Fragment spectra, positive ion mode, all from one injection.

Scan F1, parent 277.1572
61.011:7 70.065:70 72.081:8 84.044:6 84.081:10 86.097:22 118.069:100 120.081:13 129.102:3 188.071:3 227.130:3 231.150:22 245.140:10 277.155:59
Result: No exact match. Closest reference: Met-Leu, CSCCC(N)C(=O)NC(CC(C)C)C(=O)O ([M+H]+ 263.1424), shifted by +14.0157 (+CH2). Formula C12H24N2O3S, [M+H]+. The link is tentative. Elutes at 124 s.

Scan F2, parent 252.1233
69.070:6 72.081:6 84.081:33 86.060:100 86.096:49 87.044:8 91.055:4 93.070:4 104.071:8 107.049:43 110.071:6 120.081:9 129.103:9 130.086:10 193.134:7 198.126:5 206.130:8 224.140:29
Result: C13H18NO4+; most likely C13H17NO4 as [M+H]+. No structure assigned. Class: Carboxylic acids and derivatives. Estimated probability 0.91. Elutes at 124 s.
Candidates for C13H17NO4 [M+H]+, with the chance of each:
- O=C(O)CCCNC(=O)CCc1ccc(O)cc1 (in silico): 18%
- other: 82%

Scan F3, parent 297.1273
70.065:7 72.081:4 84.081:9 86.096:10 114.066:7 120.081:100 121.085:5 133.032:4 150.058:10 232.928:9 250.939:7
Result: Tentative: H-Phe-Met-OH (C14H20N2O3S, [M+H]+), CSCCC(NC(=O)C(N)Cc1ccccc1)C(=O)O, or a close isomer. Compound class: Organic acids and derivatives > Carboxylic acids and derivatives. Elutes at 127 s.
